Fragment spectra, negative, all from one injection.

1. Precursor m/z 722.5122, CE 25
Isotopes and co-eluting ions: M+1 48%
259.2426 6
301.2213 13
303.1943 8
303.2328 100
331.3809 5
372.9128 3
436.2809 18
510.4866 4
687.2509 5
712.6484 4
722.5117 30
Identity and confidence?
Ion C41H73NO7P-, likely [M-H]- of C41H74NO7P; structure open. Class: Glycerophospholipids. Estimated probability 0.97. Retention time: 632 s.
Peaks: m/z 259.2426 C19H31-; m/z 303.2328 C20H31O2-; m/z 722.5117 C41H73NO7P- (precursor)

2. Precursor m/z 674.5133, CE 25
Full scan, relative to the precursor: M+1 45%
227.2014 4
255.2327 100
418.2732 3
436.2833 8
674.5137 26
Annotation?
Ion C37H73NO7P-, likely [M-H]- of C37H74NO7P; structure open. Class: Glycerophospholipids. Estimated probability 0.95. Retention time: 634 s.
Peaks: m/z 255.2327 C16H31O2-; m/z 436.2833 C21H43NO6P-; m/z 674.5137 C37H73NO7P- (precursor)

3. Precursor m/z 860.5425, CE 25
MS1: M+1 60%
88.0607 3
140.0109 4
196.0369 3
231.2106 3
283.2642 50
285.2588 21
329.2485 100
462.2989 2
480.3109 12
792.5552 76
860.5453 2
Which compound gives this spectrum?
Lipid PE 40:5 (C45H80NO8P, [M-H+HCOONa]-); chains and positions are not fixed. This ion alone may not settle the call. Estimated probability 0.91. Retention time: 632 s.
Peaks: m/z 283.2642 C18H35O2-; m/z 285.2588 C21H33-; m/z 329.2485 C22H33O2-; m/z 480.3109 C30H42NO4-; m/z 792.5552 C45H79NO8P- loss of CHNaO2; m/z 860.5453 C46H80NNaO10P- (precursor)

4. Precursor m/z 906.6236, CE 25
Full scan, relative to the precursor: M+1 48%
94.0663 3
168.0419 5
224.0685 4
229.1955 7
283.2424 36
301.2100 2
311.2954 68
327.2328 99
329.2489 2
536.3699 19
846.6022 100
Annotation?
PC 20:0_22:6, C50H88NO8P, [M+HCOO]-; phosphatidylcholine by its class-specific fragments. Chain lengths come from the fragments; sn-positions and double-bond positions are open. Retention time: 634 s.
Peaks: m/z 229.1955 C17H25-; m/z 283.2424 C21H31-; m/z 311.2954 C20H39O2-; m/z 327.2328 C22H31O2-; m/z 536.3699 C31H52O7-•; m/z 846.6022 C49H85NO8P- loss of C2H4O2

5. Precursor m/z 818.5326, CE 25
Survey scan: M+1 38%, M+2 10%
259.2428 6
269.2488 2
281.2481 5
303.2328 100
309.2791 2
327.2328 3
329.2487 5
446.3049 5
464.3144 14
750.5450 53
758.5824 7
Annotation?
Lipid PE O-38:5 (C43H78NO7P, [M-H+HCOONa]-); chains and positions are not fixed. This ion alone may not settle the call. Estimated probability 0.90. Retention time: 639 s.
Peaks: m/z 259.2428 C19H31-; m/z 281.2481 C18H33O2-; m/z 303.2328 C20H31O2-; m/z 329.2487 C22H33O2-; m/z 750.5450 C43H77NO7P- loss of CHNaO2

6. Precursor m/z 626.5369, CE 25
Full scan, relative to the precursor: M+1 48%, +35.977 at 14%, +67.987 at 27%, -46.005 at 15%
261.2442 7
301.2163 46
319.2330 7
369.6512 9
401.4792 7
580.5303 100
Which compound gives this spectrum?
Ion formula C37H72NO6-; adduct and structure open. Estimated probability 0.95. Retention time: 635 s.
Peaks: m/z 261.2442 C15H33O3-; m/z 301.2163 C20H29O2-; m/z 580.5303 C36H70NO4- loss of CH2O2

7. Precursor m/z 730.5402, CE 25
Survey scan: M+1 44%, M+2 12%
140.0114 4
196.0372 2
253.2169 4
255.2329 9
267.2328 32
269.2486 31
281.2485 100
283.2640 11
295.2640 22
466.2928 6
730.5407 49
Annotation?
phosphatidylethanolamine; PE 35:1; C40H78NO8P; [M-H]-. Only the total of carbons and double bonds is known. Retention time: 641 s.
Peaks: m/z 140.0114 C2H7NO4P-; m/z 253.2169 C16H29O2-; m/z 255.2329 C16H31O2-; m/z 267.2328 C17H31O2-; m/z 269.2486 C17H33O2-; m/z 281.2485 C18H33O2-; m/z 283.2640 C18H35O2-; m/z 295.2640 C19H35O2-; m/z 466.2928 C22H45NO7P-; m/z 730.5407 C40H77NO8P- (precursor)

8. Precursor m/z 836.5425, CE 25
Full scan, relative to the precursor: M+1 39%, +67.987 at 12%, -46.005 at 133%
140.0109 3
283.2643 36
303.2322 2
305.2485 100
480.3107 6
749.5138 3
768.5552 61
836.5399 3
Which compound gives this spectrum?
Ion formula C44H80NNaO10P-; adduct and structure open. Class: Glycerophospholipids. This ion alone may not settle the call. Estimated probability 0.97. Retention time: 637 s.
Peaks: m/z 283.2643 C18H35O2-; m/z 305.2485 C20H33O2-; m/z 768.5552 C43H79NO8P- loss of CHNaO2; m/z 836.5399 C44H80NNaO10P- (precursor)

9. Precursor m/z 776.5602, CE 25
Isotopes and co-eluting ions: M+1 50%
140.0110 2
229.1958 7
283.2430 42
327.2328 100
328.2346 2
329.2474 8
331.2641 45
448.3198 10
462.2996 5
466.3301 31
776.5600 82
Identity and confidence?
Tentative: PE O-40:6 (C45H80NO7P, [M-H]-). Only the total of carbons and double bonds is known. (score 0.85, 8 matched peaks). Retention time: 631 s.
Peaks: m/z 229.1958 C17H25-; m/z 283.2430 C21H31-; m/z 327.2328 C22H31O2-; m/z 329.2474 C22H33O2-; m/z 331.2641 C22H35O2-; m/z 448.3198 C23H47NO5P-; m/z 466.3301 C23H49NO6P-; m/z 776.5600 C45H79NO7P- (precursor)

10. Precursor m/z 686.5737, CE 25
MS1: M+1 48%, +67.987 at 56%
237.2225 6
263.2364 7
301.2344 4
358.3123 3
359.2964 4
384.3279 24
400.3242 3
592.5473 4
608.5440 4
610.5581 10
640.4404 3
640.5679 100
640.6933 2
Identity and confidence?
Ion formula C43H76NO5-; adduct and structure open. Class: Sphingolipids. Estimated probability 1.00. Retention time: 640 s.
Peaks: m/z 237.2225 C16H29O-; m/z 384.3279 C26H42NO-; m/z 592.5473 C41H70NO- loss of C2H6O4; m/z 610.5581 C41H72NO2- loss of C2H4O3; m/z 640.5679 C42H74NO3- loss of CH2O2

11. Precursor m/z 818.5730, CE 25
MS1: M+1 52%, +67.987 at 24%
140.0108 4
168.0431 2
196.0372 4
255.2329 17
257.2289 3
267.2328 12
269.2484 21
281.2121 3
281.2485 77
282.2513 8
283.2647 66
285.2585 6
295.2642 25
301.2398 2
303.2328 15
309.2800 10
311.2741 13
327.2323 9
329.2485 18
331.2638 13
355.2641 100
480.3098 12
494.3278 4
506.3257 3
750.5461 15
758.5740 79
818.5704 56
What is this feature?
PE 18:0_24:6, C47H82NO8P, [M-H]-; phosphatidylethanolamine by its class-specific fragments. Double-bond positions are not determined. Retention time: 631 s.
Peaks: m/z 140.0108 C2H7NO4P-; m/z 196.0372 C5H11NO5P-; m/z 255.2329 C16H31O2-; m/z 267.2328 C17H31O2-; m/z 269.2484 C17H33O2-; m/z 281.2485 C18H33O2-; m/z 283.2647 C18H35O2-; m/z 285.2585 C21H33-; m/z 295.2642 C19H35O2-; m/z 303.2328 C20H31O2-; m/z 309.2800 C20H37O2-; m/z 311.2741 C23H35-; m/z 327.2323 C22H31O2-; m/z 329.2485 C22H33O2-; m/z 331.2638 C22H35O2-; m/z 355.2641 C24H35O2-; m/z 480.3098 C23H47NO7P-; m/z 818.5704 C47H81NO8P- (precursor)

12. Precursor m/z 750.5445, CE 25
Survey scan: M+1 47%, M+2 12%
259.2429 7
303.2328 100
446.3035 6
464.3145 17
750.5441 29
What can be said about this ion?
Ion formula C43H77NO7P-; adduct and structure open. Class: Glycerophospholipids. Estimated probability 1.00. Retention time: 642 s.
Peaks: m/z 259.2429 C19H31-; m/z 303.2328 C20H31O2-; m/z 446.3035 C23H45NO5P-; m/z 464.3145 C23H47NO6P-; m/z 750.5441 C43H77NO7P- (precursor)

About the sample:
Instrument: Thermo Q Exactive Plus Orbitrap
Method: negative mode, reversed phase C18
Run type: pooled QC
Sample: chromatography: Reversed phase; ACQUITY UPLC CSH C18 (100 x 2.1mm,1.7um); material: Liver
Title: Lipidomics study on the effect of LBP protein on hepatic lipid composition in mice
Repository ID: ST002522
